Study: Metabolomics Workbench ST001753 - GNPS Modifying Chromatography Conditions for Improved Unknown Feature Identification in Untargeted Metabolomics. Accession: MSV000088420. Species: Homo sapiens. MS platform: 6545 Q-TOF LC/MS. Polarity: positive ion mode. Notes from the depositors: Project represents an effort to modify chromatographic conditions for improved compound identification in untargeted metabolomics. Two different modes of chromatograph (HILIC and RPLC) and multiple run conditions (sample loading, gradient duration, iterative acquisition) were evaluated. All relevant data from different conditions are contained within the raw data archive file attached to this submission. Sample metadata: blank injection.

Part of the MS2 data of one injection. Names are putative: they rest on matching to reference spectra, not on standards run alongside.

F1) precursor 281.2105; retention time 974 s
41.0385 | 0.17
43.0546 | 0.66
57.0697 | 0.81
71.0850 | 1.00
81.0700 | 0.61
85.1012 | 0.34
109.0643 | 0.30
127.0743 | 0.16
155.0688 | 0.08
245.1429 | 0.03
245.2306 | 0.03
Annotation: Composition C17H29O3+; not identified further. Confidence 0.99.
Annotated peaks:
  127.0743 C7H11O2+
  109.0643 C7H9O+
  85.1012 C6H13+
  81.0700 C6H9+
  71.0850 C5H11+
  57.0697 C4H9+
  43.0546 C3H7+
  41.0385 C3H5+

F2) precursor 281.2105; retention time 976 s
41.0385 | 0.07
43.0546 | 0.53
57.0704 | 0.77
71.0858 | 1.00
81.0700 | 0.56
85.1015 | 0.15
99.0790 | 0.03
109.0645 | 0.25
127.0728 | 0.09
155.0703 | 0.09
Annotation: Composition C17H29O3+; not identified further. Confidence 0.99.
Annotated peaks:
  155.0703 C8H11O3+
  109.0645 C7H9O+
  85.1015 C6H13+
  81.0700 C6H9+
  71.0858 C5H11+
  57.0704 C4H9+
  43.0546 C3H7+
  41.0385 C3H5+

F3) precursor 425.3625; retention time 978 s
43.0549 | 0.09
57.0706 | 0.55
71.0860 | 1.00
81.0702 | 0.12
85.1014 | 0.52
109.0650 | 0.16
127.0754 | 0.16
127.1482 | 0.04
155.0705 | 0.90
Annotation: Level 2: DINCH | C26H48O4 | [M+H]+ | C(=O)(OCCCCCCC(C)C)C1CCCCC1C(=O)OCCCCCCC(C)C.
Annotated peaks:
  155.0705 C8H11O3+
  127.1482 C9H19+ (piece *CCCCCCC(C)C)
  127.0754 C7H11O2+
  109.0650 C7H9O+
  85.1014 C6H13+ (piece *CCCC(C)C)
  81.0702 C6H9+
  71.0860 C5H11+ (piece *CCC(C)C)
  57.0706 C4H9+ (piece *CC(C)C)

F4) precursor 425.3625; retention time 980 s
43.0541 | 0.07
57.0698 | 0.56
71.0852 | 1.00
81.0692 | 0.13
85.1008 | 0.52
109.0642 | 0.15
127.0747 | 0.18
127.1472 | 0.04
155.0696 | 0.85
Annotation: [M+H]+, C26H48O4, O=C(OCCCCCCC(C)C)C1CCCCC1C(=O)OCCCCCCC(C)C, DINCH [level 2] A positional isomer or stereoisomer could give the same spectrum.
Annotated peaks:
  155.0696 C8H11O3+
  127.1472 C9H19+ (piece *CCCCCCC(C)C)
  127.0747 C7H11O2+
  109.0642 C7H9O+
  85.1008 C6H13+ (piece *CCCC(C)C)
  81.0692 C6H9+
  71.0852 C5H11+ (piece *CCC(C)C)
  57.0698 C4H9+ (piece *CC(C)C)

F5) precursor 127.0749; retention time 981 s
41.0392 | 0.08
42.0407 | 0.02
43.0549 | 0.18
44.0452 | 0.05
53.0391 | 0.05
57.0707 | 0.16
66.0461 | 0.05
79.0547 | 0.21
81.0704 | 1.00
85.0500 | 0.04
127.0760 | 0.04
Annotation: Composition C7H11O2+; not identified further. Confidence 1.00. Possibly an in-source product of F3.
Annotated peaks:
  127.0760 C7H11O2+ (precursor)
  81.0704 C6H9+ (loss of CH2O2)
  79.0547 C6H7+ (loss of CH4O2)
  57.0707 C4H9+ (loss of C3H2O2)
  53.0391 C4H5+ (loss of C3H6O2)
  43.0549 C3H7+ (loss of C4H4O2)
  41.0392 C3H5+ (loss of C4H6O2)

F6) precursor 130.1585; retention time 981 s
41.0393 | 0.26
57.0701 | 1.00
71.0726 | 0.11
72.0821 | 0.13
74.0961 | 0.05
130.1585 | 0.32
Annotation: Composition C8H20N+; not identified further. Likely class: Organonitrogen compounds. Confidence 1.00.
Annotated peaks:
  130.1585 C8H20N+ (precursor)
  74.0961 C4H12N+ (loss of C4H8)
  57.0701 C4H9+ (loss of C4H11N)
  41.0393 C3H5+ (loss of C5H15N)

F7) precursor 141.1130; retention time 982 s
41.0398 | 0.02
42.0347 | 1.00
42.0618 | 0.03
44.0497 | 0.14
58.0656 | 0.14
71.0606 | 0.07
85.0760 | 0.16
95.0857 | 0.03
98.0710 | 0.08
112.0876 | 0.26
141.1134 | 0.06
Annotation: [M+H]+ of Methenamine (C6H12N4); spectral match. C1N2CN3CN1CN(C2)C3 A positional isomer or stereoisomer could give the same spectrum. (Triazinanes).
Annotated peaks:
  141.1134 C6H13N4+ (precursor)
  112.0876 C5H10N3+ (loss of CH3N)
  98.0710 C4H8N3+ (loss of C2H5N)
  85.0760 C4H9N2+ (loss of C2H4N2)
  71.0606 C3H7N2+ (loss of C3H6N2)
  58.0656 C3H8N+ (loss of C3H5N3)
  44.0497 C2H6N+ (loss of C4H7N3)
  42.0347 C2H4N+ (loss of C4H9N3)

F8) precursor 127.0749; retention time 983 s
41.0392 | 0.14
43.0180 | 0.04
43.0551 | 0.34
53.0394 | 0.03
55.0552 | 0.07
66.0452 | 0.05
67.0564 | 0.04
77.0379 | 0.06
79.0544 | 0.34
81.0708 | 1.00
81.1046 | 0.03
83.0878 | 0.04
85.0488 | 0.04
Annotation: Composition C7H11O2+; not identified further. Confidence 1.00.
Annotated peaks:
  81.0708 C6H9+ (loss of CH2O2)
  79.0544 C6H7+ (loss of CH4O2)
  77.0379 C6H5+ (loss of CH6O2)
  55.0552 C4H7+ (loss of C3H4O2)
  43.0551 C3H7+ (loss of C4H4O2)
  43.0180 C2H3O+ (loss of C5H8O)
  41.0392 C3H5+ (loss of C4H6O2)

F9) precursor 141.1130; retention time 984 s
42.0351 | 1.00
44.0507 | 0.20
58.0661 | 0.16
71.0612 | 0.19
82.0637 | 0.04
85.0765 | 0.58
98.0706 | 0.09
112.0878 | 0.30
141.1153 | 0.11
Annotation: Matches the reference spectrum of Methenamine. Formula C6H12N4, ion [M+H]+, structure C1N2CN3CN1CN(C2)C3. Isomers are not excluded. Compound class: Triazinanes.
Annotated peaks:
  112.0878 C5H10N3+ (loss of CH3N)
  98.0706 C4H8N3+ (loss of C2H5N)
  85.0765 C4H9N2+ (loss of C2H4N2)
  71.0612 C3H7N2+ (loss of C3H6N2)
  58.0661 C3H8N+ (loss of C3H5N3)

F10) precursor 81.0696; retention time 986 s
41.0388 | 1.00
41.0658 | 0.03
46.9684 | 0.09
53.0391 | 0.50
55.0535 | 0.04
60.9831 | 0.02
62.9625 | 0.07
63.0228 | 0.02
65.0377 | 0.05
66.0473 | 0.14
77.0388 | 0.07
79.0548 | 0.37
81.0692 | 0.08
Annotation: Best ion formula, uncertain: C6H9+. Confidence 0.73. Co-elutes with F8, which gives this ion as a fragment: possibly formed in the source.
Annotated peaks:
  81.0692 C6H9+ (precursor)
  65.0377 C5H5+ (loss of CH4)
  53.0391 C4H5+ (loss of C2H4)
  41.0388 C3H5+ (loss of C3H4)

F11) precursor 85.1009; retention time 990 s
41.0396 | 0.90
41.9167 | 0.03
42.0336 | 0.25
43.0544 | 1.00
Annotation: Composition C6H13+; not identified further. Possibly formed in the source. Confidence 0.92.
Annotated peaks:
  43.0544 C3H7+ (loss of C3H6)
  41.0396 C3H5+ (loss of C3H8)

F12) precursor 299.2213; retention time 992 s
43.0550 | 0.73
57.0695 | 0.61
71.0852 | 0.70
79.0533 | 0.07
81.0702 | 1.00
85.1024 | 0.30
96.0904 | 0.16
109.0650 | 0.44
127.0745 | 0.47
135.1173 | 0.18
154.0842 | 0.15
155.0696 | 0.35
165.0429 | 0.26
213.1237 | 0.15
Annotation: C17H31O4+; most likely C17H30O4 as [M+H]+. No structure assigned. Confidence 0.97.
Candidates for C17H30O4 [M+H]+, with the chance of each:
  2-(7-methyloctoxycarbonyl)cyclohexane-1-carboxylic acid, CC(C)CCCCCCOC(=O)C1CCCCC1C(=O)O (in silico): 7%
  Mono-isononyl-cyclohexane-1,2-dicarboxylate, CCCCC(C)CCCOC(=O)C1CCCCC1C(=O)O: 5%
  other: 88%
Annotated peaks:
  155.0696 C8H11O3+
  135.1173 C10H15+
  127.0745 C7H11O2+
  109.0650 C7H9O+
  81.0702 C6H9+
  79.0533 C6H7+
  71.0852 C5H11+
  57.0695 C4H9+
  43.0550 C3H7+

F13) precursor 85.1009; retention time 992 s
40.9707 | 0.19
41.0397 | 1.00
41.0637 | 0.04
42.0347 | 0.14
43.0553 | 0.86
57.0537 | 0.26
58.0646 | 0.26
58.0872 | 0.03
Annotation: Composition C6H13+; not identified further. Possibly formed in the source. Confidence 0.98.
Annotated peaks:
  43.0553 C3H7+ (loss of C3H6)
  41.0397 C3H5+ (loss of C3H8)

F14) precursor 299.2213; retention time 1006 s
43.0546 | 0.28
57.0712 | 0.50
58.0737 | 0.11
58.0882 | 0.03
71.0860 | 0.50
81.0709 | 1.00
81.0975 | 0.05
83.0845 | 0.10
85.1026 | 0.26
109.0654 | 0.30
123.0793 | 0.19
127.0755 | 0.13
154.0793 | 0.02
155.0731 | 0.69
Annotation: C17H31O4+; most likely C17H30O4 as [M+H]+. No structure assigned. Confidence 0.98.
Candidates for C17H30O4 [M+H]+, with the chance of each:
  2-(7-methyloctoxycarbonyl)cyclohexane-1-carboxylic acid, CC(C)CCCCCCOC(=O)C1CCCCC1C(=O)O (in silico): 7%
  Mono-isononyl-cyclohexane-1,2-dicarboxylate, CCCCC(C)CCCOC(=O)C1CCCCC1C(=O)O: 5%
  other: 88%
Annotated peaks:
  127.0755 C7H11O2+
  109.0654 C7H9O+
  83.0845 C6H11+
  81.0709 C6H9+
  71.0860 C5H11+
  43.0546 C3H7+

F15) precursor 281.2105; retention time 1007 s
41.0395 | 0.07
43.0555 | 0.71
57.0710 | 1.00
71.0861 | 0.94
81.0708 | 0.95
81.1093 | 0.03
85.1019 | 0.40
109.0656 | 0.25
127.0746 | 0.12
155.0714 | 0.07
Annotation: Composition C17H29O3+; not identified further. Confidence 0.99.
Annotated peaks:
  155.0714 C8H11O3+
  127.0746 C7H11O2+
  109.0656 C7H9O+
  85.1019 C6H13+
  81.0708 C6H9+
  71.0861 C5H11+
  57.0710 C4H9+
  41.0395 C3H5+

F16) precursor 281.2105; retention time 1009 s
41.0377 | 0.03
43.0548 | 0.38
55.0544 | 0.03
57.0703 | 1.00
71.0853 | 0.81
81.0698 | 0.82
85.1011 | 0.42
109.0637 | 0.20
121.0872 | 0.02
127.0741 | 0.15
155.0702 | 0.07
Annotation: Composition C17H29O3+; not identified further. Confidence 0.99.
Annotated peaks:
  155.0702 C8H11O3+
  85.1011 C6H13+
  81.0698 C6H9+
  71.0853 C5H11+
  57.0703 C4H9+
  43.0548 C3H7+

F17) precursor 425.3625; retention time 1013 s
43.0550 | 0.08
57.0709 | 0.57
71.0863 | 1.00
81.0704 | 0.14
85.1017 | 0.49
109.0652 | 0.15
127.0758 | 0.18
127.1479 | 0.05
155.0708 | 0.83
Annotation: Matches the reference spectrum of DINCH. Formula C26H48O4, ion [M+H]+, structure C(CCCCCC(C)C)OC(=O)C1CCCCC1C(=O)OCCCCCCC(C)C.
Annotated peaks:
  155.0708 C8H11O3+
  127.1479 C9H19+ (piece *CCCCCCC(C)C)
  127.0758 C7H11O2+
  109.0652 C7H9O+
  85.1017 C6H13+ (piece *CCCC(C)C)
  81.0704 C6H9+
  71.0863 C5H11+ (piece *CCC(C)C)
  57.0709 C4H9+ (piece *CC(C)C)

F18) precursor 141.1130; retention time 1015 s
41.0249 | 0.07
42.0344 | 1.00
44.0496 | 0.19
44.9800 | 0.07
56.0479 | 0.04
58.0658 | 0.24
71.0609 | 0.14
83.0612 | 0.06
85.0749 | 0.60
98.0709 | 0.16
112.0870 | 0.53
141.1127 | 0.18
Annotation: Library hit: Methenamine; C6H12N4; [M+H]+; N12CN3CN(CN(C3)C1)C2. Isomers are not excluded. Class: Organoheterocyclic compounds > Triazinanes.
Annotated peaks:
  141.1127 C6H13N4+ (precursor)
  112.0870 C5H10N3+ (loss of CH3N)
  98.0709 C4H8N3+ (loss of C2H5N)
  83.0612 C4H7N2+ (loss of C2H6N2)
  71.0609 C3H7N2+ (loss of C3H6N2)
  58.0658 C3H8N+ (loss of C3H5N3)
  44.0496 C2H6N+ (loss of C4H7N3)
  42.0344 C2H4N+ (loss of C4H9N3)

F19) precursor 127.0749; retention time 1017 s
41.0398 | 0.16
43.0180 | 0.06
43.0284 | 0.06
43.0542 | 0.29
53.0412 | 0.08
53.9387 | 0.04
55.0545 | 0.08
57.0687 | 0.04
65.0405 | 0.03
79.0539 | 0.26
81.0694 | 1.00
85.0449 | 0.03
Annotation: C7H11O2+; most likely C7H10O2 as [M+H]+. No structure assigned. Confidence 0.91.
Annotated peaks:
  81.0694 C6H9+ (loss of CH2O2)
  79.0539 C6H7+ (loss of CH4O2)
  55.0545 C4H7+ (loss of C3H4O2)
  43.0542 C3H7+ (loss of C4H4O2)
  43.0180 C2H3O+ (loss of C5H8O)

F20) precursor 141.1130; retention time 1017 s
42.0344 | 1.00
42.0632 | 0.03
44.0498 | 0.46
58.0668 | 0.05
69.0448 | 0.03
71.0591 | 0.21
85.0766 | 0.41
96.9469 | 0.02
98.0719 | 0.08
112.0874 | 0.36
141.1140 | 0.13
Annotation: Methenamine, C6H12N4, [M+H]+, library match (level 2). SMILES C1N2CN3CN1CN(C2)C3 Isomers are not excluded. Class: Organoheterocyclic compounds / Triazinanes.
Annotated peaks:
  141.1140 C6H13N4+ (precursor)
  112.0874 C5H10N3+ (loss of CH3N)
  98.0719 C4H8N3+ (loss of C2H5N)
  85.0766 C4H9N2+ (loss of C2H4N2)
  69.0448 C3H5N2+ (loss of C3H8N2)
  44.0498 C2H6N+ (loss of C4H7N3)
  42.0344 C2H4N+ (loss of C4H9N3)

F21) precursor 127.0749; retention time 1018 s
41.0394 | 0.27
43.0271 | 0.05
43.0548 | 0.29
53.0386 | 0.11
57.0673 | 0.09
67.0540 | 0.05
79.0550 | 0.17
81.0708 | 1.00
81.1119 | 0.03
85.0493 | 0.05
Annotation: Composition C7H11O2+; not identified further. Confidence 1.00.
Annotated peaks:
  81.0708 C6H9+ (loss of CH2O2)
  79.0550 C6H7+ (loss of CH4O2)
  67.0540 C5H7+ (loss of C2H4O2)
  53.0386 C4H5+ (loss of C3H6O2)
  43.0548 C3H7+ (loss of C4H4O2)
  41.0394 C3H5+ (loss of C4H6O2)

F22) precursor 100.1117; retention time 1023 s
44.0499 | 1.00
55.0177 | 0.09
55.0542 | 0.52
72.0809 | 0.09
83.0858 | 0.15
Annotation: C6H14N+; most likely C6H13N as [M+H]+. No structure assigned. Confidence 0.97.
Candidates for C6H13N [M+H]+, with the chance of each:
  CC1CCCCN1: 6%
  Hexamethyleneimine, C1CCCNCC1: 4%
  4-Methylpiperidine, CC1CCNCC1: 3%
  other: 87%
Annotated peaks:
  83.0858 C6H11+ (loss of NH3)
  72.0809 C4H10N+ (loss of C2H4)
  55.0542 C4H7+ (loss of C2H7N)
  44.0499 C2H6N+ (loss of C4H8)

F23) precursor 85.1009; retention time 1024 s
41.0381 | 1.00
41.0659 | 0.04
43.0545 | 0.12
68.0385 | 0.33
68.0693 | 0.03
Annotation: Composition C6H13+; not identified further. Confidence 0.96.
Annotated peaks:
  43.0545 C3H7+ (loss of C3H6)
  41.0381 C3H5+ (loss of C3H8)

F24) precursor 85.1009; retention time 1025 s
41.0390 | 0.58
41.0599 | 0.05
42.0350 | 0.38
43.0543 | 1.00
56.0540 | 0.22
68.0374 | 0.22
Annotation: Composition C6H13+; not identified further. Confidence 0.93.
Annotated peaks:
  43.0543 C3H7+ (loss of C3H6)
  41.0390 C3H5+ (loss of C3H8)

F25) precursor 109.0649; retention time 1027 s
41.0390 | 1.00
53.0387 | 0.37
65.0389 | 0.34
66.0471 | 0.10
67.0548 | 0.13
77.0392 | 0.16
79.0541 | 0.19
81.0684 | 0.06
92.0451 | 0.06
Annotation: Best ion formula, uncertain: C7H9O+. Confidence 0.87.
Annotated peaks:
  79.0541 C6H7+ (loss of CH2O)
  77.0392 C6H5+ (loss of CH4O)
  67.0548 C5H7+ (loss of C2H2O)
  65.0389 C5H5+ (loss of C2H4O)
  53.0387 C4H5+ (loss of C3H4O)
  41.0390 C3H5+ (loss of C4H4O)

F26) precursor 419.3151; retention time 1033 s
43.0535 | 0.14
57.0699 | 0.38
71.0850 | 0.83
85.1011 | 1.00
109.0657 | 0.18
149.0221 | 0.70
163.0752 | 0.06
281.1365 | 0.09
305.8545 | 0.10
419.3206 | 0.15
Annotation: Putatively Bis(3,5,5-trimethylhexyl) phthalate (C26H42O4, [M+H]+): CC(CCOC(=O)c1ccccc1C(=O)OCCC(C)CC(C)(C)C)CC(C)(C)C A positional isomer or stereoisomer could give the same spectrum.
Annotated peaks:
  419.3206 C26H43O4+ (precursor)
  85.1011 C6H13+
  71.0850 C5H11+
  57.0699 C4H9+
  43.0535 C3H7+

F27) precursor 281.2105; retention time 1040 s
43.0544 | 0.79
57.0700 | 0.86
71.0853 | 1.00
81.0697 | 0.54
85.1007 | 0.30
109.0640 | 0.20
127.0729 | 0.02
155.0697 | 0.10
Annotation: Composition C17H29O3+; not identified further. Confidence 0.99.
Annotated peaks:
  155.0697 C8H11O3+
  109.0640 C7H9O+
  85.1007 C6H13+
  81.0697 C6H9+
  71.0853 C5H11+
  57.0700 C4H9+
  43.0544 C3H7+

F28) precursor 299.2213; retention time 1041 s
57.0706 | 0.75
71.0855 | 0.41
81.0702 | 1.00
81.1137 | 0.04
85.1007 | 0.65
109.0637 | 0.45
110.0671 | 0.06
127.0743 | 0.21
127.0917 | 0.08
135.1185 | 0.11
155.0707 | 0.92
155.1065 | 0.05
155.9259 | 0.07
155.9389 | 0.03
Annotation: Composition C17H31O4+; not identified further. This ion alone may not settle the call. Confidence 0.92.
Annotated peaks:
  155.1065 C9H15O2+
  155.0707 C8H11O3+
  127.0743 C7H11O2+
  85.1007 C6H13+
  81.0702 C6H9+
  71.0855 C5H11+
  57.0706 C4H9+

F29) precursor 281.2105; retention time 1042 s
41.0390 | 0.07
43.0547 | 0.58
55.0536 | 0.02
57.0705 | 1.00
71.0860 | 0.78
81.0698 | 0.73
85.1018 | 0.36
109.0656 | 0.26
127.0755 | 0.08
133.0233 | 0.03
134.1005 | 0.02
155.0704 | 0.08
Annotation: Composition C17H29O3+; not identified further. Confidence 0.99.
Annotated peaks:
  155.0704 C8H11O3+
  127.0755 C7H11O2+
  109.0656 C7H9O+
  85.1018 C6H13+
  81.0698 C6H9+
  71.0860 C5H11+
  57.0705 C4H9+
  43.0547 C3H7+
  41.0390 C3H5+

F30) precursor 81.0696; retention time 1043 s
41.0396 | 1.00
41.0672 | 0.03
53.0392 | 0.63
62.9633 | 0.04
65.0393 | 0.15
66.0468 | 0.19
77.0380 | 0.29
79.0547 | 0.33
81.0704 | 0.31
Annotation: Best ion formula, uncertain: C6H9+. Possibly formed in the source. Confidence 0.73. May be an in-source fragment of F27.
Annotated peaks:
  81.0704 C6H9+ (precursor)
  65.0393 C5H5+ (loss of CH4)
  53.0392 C4H5+ (loss of C2H4)
  41.0396 C3H5+ (loss of C3H4)

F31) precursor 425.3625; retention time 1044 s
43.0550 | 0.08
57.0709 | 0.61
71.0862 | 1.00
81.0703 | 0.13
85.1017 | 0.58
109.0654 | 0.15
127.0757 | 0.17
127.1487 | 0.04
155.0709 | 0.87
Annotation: C26H48O4, seen as [M+H]+. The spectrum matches DINCH, CC(C)CCCCCCOC(=O)C1CCCCC1C(=O)OCCCCCCC(C)C (MSI level 2). A positional isomer or stereoisomer could give the same spectrum.
Annotated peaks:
  155.0709 C8H11O3+
  127.1487 C9H19+ (piece *CCCCCCC(C)C)
  127.0757 C7H11O2+
  109.0654 C7H9O+
  85.1017 C6H13+ (piece *CCCC(C)C)
  81.0703 C6H9+
  71.0862 C5H11+ (piece *CCC(C)C)
  57.0709 C4H9+ (piece *CC(C)C)

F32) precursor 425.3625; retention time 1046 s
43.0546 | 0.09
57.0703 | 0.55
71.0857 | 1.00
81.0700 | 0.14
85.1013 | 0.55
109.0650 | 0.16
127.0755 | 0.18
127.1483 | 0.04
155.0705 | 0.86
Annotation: Level 2: DINCH | C26H48O4 | [M+H]+ | CC(C)CCCCCCOC(=O)C1CCCCC1C(=O)OCCCCCCC(C)C.
Annotated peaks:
  155.0705 C8H11O3+
  127.1483 C9H19+ (piece *CCCCCCC(C)C)
  127.0755 C7H11O2+
  109.0650 C7H9O+
  85.1013 C6H13+ (piece *CCCC(C)C)
  81.0700 C6H9+
  71.0857 C5H11+ (piece *CCC(C)C)
  57.0703 C4H9+ (piece *CC(C)C)

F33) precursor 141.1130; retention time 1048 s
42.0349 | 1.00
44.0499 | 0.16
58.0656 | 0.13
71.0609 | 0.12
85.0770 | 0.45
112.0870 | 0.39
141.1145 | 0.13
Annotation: Neutral formula C6H12N4 ([M+H]+); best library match Methenamine, SMILES C1N2CN3CN1CN(C2)C3. Stereochemistry is not determined. Compound class: Triazinanes.
Annotated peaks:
  141.1145 C6H13N4+ (precursor)
  112.0870 C5H10N3+ (loss of CH3N)
  85.0770 C4H9N2+ (loss of C2H4N2)
  71.0609 C3H7N2+ (loss of C3H6N2)
  58.0656 C3H8N+ (loss of C3H5N3)
  44.0499 C2H6N+ (loss of C4H7N3)
  42.0349 C2H4N+ (loss of C4H9N3)
